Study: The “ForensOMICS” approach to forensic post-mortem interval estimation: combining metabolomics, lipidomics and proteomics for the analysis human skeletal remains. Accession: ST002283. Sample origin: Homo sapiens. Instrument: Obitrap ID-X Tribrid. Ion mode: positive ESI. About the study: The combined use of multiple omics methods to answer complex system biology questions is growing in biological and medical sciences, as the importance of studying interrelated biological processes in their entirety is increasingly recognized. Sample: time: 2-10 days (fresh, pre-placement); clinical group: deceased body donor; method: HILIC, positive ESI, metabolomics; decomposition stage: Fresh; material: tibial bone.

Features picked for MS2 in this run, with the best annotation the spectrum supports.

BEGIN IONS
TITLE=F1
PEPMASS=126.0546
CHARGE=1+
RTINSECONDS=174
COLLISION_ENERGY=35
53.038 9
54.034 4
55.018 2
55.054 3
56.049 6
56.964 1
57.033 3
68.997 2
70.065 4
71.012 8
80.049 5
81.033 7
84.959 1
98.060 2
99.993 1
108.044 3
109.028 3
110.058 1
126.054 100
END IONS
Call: The ion is C6H8NO2+. May be an in-source fragment. (p = 1.00).
Peak formulas, by exact mass: 126.054: precursor | 109.028: C6H5O2+ loss of NH3 | 108.044: C6H6NO+ loss of H2O | 98.060: C5H8NO+ loss of CO | 81.033: C5H5O+ loss of CH3NO | 80.049: C5H6N+ loss of CH2O2 | 71.012: C3H3O2+ loss of C3H5N | 70.065: C4H8N+ loss of C2O2 | 68.997: C3HO2+ loss of C3H7N | 57.033: C3H5O+ loss of C3H3NO | 56.049: C3H6N+ loss of C3H2O2 | 55.054: C4H7+ loss of C2HNO2 | 55.018: C3H3O+ loss of C3H5NO | 54.034: C3H4N+ loss of C3H4O2 | 53.038: C4H5+ loss of C2H3NO2

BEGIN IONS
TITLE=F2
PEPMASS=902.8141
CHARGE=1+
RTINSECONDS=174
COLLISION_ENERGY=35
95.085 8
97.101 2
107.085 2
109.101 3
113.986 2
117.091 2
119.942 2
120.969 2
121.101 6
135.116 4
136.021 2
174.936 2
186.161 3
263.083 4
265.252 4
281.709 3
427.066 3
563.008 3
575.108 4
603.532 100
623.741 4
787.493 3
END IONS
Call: Lipid: TG 54:3 (C57H104O6, [M+NH4]+). Only the total of carbons and double bonds is known.
Peak formulas, by exact mass: 603.532: C39H71O4+ | 135.116: C10H15+ | 121.101: C9H13+ | 95.085: C7H11+

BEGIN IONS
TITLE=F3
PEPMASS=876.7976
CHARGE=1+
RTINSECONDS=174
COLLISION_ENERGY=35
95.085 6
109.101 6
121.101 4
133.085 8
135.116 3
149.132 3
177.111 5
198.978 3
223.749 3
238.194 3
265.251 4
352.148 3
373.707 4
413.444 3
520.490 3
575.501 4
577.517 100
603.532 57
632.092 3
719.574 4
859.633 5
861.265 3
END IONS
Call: triacylglycerol; TG 52:2; C55H102O6; [M+NH4]+.
Peak formulas, by exact mass: 603.532: C39H71O4+ | 577.517: C37H69O4+ | 265.251: C18H33O+ | 109.101: C8H13+ | 95.085: C7H11+

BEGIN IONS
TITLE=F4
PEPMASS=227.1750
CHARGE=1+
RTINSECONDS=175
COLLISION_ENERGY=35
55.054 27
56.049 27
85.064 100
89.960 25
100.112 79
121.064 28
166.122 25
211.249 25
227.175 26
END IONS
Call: Likely formula C12H22N2O2 ([M+H]+, ion C12H23N2O2+). (p = 0.93).
Peak formulas, by exact mass: 227.175: precursor | 166.122: C10H16NO+ loss of C2H7NO | 121.064: C8H9O+ loss of C4H14N2O | 100.112: C6H14N+ loss of C6H9NO2 | 85.064: C5H9O+ loss of C7H14N2O | 56.049: C3H6N+ loss of C9H17NO2 | 55.054: C4H7+ loss of C8H16N2O2
Ranked candidates for C12H22N2O2 [M+H]+: 26% 1-cyclohexyl-3-(4-oxopentyl)urea, CC(=O)CCCNC(=O)NC1CCCCC1 | 10% 1-cyclohexyl-3-(oxolan-2-ylmethyl)urea, O=C(NCC1CCCO1)NC1CCCCC1 | 4% 1,8-diazacyclotetradecane-2,7-dione, O=C1CCCCC(=O)NCCCCCCN1 | 60% other

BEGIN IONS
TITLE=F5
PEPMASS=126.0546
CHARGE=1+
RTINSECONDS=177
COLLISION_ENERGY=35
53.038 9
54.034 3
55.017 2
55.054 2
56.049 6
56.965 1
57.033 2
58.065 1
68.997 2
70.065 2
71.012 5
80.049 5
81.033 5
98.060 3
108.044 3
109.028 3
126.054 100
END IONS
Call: The ion is C6H8NO2+. (p = 1.00).
Peak formulas, by exact mass: 126.054: precursor | 109.028: C6H5O2+ loss of NH3 | 108.044: C6H6NO+ loss of H2O | 98.060: C5H8NO+ loss of CO | 81.033: C5H5O+ loss of CH3NO | 80.049: C5H6N+ loss of CH2O2 | 71.012: C3H3O2+ loss of C3H5N | 70.065: C4H8N+ loss of C2O2 | 68.997: C3HO2+ loss of C3H7N | 57.033: C3H5O+ loss of C3H3NO | 56.049: C3H6N+ loss of C3H2O2 | 55.054: C4H7+ loss of C2HNO2 | 55.017: C3H3O+ loss of C3H5NO | 54.034: C3H4N+ loss of C3H4O2 | 53.038: C4H5+ loss of C2H3NO2

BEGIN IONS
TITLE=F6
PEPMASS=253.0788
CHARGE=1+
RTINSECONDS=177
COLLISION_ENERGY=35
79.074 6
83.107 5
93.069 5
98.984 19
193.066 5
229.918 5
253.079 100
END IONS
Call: Likely formula C9H14N2O5 ([M+Na]+, ion C9H14N2NaO5+). Class: Carboxylic acids and derivatives. Another ion of the same compound would help confirm this. (p = 0.91).
Peak formulas, by exact mass: 253.079: precursor | 93.069: C7H9+ loss of C2H5N2NaO5

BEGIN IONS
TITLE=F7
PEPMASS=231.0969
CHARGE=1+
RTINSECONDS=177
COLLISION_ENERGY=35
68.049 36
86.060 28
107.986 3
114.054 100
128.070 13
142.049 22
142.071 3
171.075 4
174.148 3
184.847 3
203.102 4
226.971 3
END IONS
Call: Likely formula C9H14N2O5 ([M+H]+, ion C9H15N2O5+). Class: Carboxylic acids and derivatives. (p = 0.97).
Peak formulas, by exact mass: 203.102: C8H15N2O4+ loss of CO | 142.049: C6H8NO3+ loss of C3H7NO2 | 128.070: C6H10NO2+ loss of C3H5NO3 | 114.054: C5H8NO2+ loss of C4H7NO3 | 86.060: C4H8NO+ loss of C5H7NO4 | 68.049: C4H6N+ loss of C5H9NO5
Ranked candidates for C9H14N2O5 [M+H]+: 15% COC(=O)CNC(=O)C1CC(O)CN1C=O (in silico) | 3% CC(NC(=O)C1CC(O)CN1C=O)C(=O)O (in silico) | 82% other

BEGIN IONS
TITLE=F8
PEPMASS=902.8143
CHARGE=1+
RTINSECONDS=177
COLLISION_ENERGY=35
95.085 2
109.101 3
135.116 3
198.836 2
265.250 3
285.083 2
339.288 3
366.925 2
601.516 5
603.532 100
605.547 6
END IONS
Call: [M+NH4]+ of TG 54:3, C57H104O6 (rule-based lipid annotation).
Peak formulas, by exact mass: 605.547: C39H73O4+ | 603.532: C39H71O4+ | 601.516: C39H69O4+

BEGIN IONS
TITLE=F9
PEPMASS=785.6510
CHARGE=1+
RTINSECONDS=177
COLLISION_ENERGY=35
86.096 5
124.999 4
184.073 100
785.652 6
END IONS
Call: [M+H]+ of SM 40:2;O2, C45H89N2O6P (rule-based lipid annotation). Sum composition; the individual chains are not resolved.
Peak formulas, by exact mass: 785.652: precursor | 184.073: C5H15NO4P+ | 124.999: C2H6O4P+ | 86.096: C5H12N+

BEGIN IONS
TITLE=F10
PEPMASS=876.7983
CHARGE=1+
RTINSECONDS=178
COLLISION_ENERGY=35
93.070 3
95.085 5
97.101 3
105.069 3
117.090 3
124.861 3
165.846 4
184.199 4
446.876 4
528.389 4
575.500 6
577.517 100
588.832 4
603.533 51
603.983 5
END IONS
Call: Lipid: TG 52:2 (C55H102O6, [M+NH4]+). Sum composition; the individual chains are not resolved.
Peak formulas, by exact mass: 603.533: C39H71O4+ | 577.517: C37H69O4+ | 575.500: C37H67O4+ | 95.085: C7H11+

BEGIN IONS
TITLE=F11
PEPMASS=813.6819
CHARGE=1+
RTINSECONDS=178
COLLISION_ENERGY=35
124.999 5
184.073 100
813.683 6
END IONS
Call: Fragments are those of a sphingomyelin. Mass fits SM 42:2;O2, C47H93N2O6P, as [M+H]+. Only the total of carbons and double bonds is known.
Peak formulas, by exact mass: 813.683: precursor | 184.073: C5H15NO4P+ | 124.999: C2H6O4P+

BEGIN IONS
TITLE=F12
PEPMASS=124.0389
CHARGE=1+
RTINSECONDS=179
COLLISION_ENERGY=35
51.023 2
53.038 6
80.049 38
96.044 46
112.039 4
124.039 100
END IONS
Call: The ion is C6H6NO2+. Class: Pyridines and derivatives. (p = 1.00).
Peak formulas, by exact mass: 124.039: precursor | 96.044: C5H6NO+ loss of CO | 80.049: C5H6N+ loss of CO2 | 53.038: C4H5+ loss of C2HNO2

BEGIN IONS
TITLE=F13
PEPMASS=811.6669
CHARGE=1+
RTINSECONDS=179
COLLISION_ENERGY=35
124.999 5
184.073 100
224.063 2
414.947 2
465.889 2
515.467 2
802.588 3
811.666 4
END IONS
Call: sphingomyelin; SM 42:3;O2; C47H91N2O6P; [M+H]+.
Peak formulas, by exact mass: 811.666: precursor | 184.073: C5H15NO4P+ | 124.999: C2H6O4P+

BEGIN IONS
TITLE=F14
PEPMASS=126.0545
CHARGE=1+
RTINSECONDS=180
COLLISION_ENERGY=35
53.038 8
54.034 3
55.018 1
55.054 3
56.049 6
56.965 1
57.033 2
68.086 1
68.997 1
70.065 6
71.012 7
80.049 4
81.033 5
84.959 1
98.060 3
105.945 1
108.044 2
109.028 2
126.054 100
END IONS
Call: The ion is C6H8NO2+. (p = 1.00).
Peak formulas, by exact mass: 126.054: precursor | 109.028: C6H5O2+ loss of NH3 | 108.044: C6H6NO+ loss of H2O | 98.060: C5H8NO+ loss of CO | 81.033: C5H5O+ loss of CH3NO | 80.049: C5H6N+ loss of CH2O2 | 71.012: C3H3O2+ loss of C3H5N | 70.065: C4H8N+ loss of C2O2 | 68.997: C3HO2+ loss of C3H7N | 57.033: C3H5O+ loss of C3H3NO | 56.049: C3H6N+ loss of C3H2O2 | 55.054: C4H7+ loss of C2HNO2 | 55.018: C3H3O+ loss of C3H5NO | 54.034: C3H4N+ loss of C3H4O2 | 53.038: C4H5+ loss of C2H3NO2

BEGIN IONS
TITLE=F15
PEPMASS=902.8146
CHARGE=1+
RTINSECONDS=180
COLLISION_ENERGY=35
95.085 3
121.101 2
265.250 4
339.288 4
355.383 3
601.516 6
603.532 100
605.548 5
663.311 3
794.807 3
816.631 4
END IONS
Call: [M+NH4]+ of TG 54:3, C57H104O6 (rule-based lipid annotation). Only the total of carbons and double bonds is known.
Peak formulas, by exact mass: 605.548: C39H73O4+ | 603.532: C39H71O4+ | 601.516: C39H69O4+

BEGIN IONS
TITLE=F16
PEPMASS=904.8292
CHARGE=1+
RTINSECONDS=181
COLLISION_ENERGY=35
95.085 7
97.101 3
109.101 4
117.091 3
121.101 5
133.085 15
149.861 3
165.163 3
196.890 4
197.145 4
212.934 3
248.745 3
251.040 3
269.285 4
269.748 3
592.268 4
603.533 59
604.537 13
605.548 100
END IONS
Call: Lipid: TG 54:2 (C57H106O6, [M+NH4]+). Only the total of carbons and double bonds is known.
Peak formulas, by exact mass: 605.548: C39H73O4+ | 603.533: C39H71O4+ | 121.101: C9H13+ | 95.085: C7H11+

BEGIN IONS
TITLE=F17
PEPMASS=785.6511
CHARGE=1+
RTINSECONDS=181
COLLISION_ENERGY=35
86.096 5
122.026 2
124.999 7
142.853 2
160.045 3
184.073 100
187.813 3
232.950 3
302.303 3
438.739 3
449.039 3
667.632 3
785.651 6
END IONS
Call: [M+H]+ of SM 40:2;O2, C45H89N2O6P (rule-based lipid annotation). Sum composition; the individual chains are not resolved.
Peak formulas, by exact mass: 785.651: precursor | 184.073: C5H15NO4P+ | 124.999: C2H6O4P+ | 86.096: C5H12N+

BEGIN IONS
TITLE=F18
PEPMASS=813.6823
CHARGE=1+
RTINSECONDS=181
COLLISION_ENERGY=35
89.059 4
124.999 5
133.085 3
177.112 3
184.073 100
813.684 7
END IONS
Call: Likely formula C47H93N2O6P ([M+H]+, ion C47H94N2O6P+). Class: Sphingolipids. (p = 0.94).
Peak formulas, by exact mass: 813.684: precursor | 184.073: C5H15NO4P+ | 124.999: C2H6O4P+

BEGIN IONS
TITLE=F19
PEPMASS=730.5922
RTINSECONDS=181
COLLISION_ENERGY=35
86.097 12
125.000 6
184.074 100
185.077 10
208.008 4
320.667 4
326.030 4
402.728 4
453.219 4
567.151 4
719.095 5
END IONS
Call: Unknown.

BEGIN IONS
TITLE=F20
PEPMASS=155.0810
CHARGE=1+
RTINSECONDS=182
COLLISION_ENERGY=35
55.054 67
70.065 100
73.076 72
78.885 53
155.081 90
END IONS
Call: Likely formula C7H10N2O2 ([M+H]+, ion C7H11N2O2+). (p = 0.93).
Peak formulas, by exact mass: 155.081: precursor | 73.076: C3H9N2+ loss of C4H2O2 | 70.065: C4H8N+ loss of C3H3NO2 | 55.054: C4H7+ loss of C3H4N2O2
Ranked candidates for C7H10N2O2 [M+H]+: 27% Cyclo-prolylglycine, O=C1NCC(=O)N2CCCC12 | 73% other

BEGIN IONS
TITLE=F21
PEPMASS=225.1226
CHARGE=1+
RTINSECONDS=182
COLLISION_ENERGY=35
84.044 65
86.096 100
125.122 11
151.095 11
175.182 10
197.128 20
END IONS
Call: The ion is C11H17N2O3+. (p = 1.00).
Peak formulas, by exact mass: 197.128: C10H17N2O2+ loss of CO | 86.096: C5H12N+ loss of C6H5NO3 | 84.044: C4H6NO+ loss of C7H11NO2
Ranked candidates: 14% Pyroglutamylleucine, CC(C)CC(NC(=O)C1CCC(=O)N1)C(=O)O as [M+H-H2O]+ | 13% CC(C)CC1NC(=O)C(CCC(=O)O)NC1=O as [M+H-H2O]+ | 3% CC(C)CC1NC(=O)C2CC(=O)CN2C1=O as [M+H]+ (in silico) | 70% other

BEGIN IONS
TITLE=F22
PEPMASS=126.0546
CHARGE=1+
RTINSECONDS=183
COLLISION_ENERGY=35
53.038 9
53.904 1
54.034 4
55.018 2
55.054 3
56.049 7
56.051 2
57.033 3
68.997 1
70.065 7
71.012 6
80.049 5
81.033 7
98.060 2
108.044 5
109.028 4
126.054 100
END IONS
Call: The ion is C6H8NO2+. (p = 1.00).
Peak formulas, by exact mass: 126.054: precursor | 109.028: C6H5O2+ loss of NH3 | 108.044: C6H6NO+ loss of H2O | 98.060: C5H8NO+ loss of CO | 81.033: C5H5O+ loss of CH3NO | 80.049: C5H6N+ loss of CH2O2 | 71.012: C3H3O2+ loss of C3H5N | 70.065: C4H8N+ loss of C2O2 | 68.997: C3HO2+ loss of C3H7N | 57.033: C3H5O+ loss of C3H3NO | 56.049: C3H6N+ loss of C3H2O2 | 55.054: C4H7+ loss of C2HNO2 | 55.018: C3H3O+ loss of C3H5NO | 54.034: C3H4N+ loss of C3H4O2 | 53.038: C4H5+ loss of C2H3NO2

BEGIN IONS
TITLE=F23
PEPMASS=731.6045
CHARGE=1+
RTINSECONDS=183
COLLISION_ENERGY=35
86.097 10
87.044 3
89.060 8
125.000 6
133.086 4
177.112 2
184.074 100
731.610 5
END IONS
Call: The ion is C41H84N2O6P+. Class: Sphingolipids. (p = 1.00).
Peak formulas, by exact mass: 731.610: precursor | 184.074: C12H10NO+ | 86.097: C5H12N+

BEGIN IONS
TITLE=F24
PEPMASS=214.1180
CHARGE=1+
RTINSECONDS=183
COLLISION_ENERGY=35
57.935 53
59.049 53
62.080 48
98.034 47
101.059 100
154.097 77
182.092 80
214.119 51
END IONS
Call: Likely formula C9H15N3O3 ([M+H]+, ion C9H16N3O3+). (p = 0.92).
Peak formulas, by exact mass: 214.119: precursor | 182.092: C8H12N3O2+ loss of CH4O | 154.097: C7H12N3O+ loss of C2H4O2 | 101.059: C5H9O2+ loss of C4H7N3O | 98.034: C3H4N3O+ loss of C6H12O2 | 59.049: C3H7O+ loss of C6H9N3O2

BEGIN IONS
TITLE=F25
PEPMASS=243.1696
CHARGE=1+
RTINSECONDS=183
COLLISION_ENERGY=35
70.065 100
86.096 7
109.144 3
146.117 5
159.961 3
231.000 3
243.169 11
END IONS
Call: Likely formula C12H22N2O3 ([M+H]+, ion C12H23N2O3+). Class: Carboxylic acids and derivatives. (p = 0.97).
Peak formulas, by exact mass: 243.169: precursor | 146.117: C7H16NO2+ loss of C5H7NO | 86.096: C5H12N+ loss of C7H11NO3 | 70.065: C4H8N+ loss of C8H15NO3
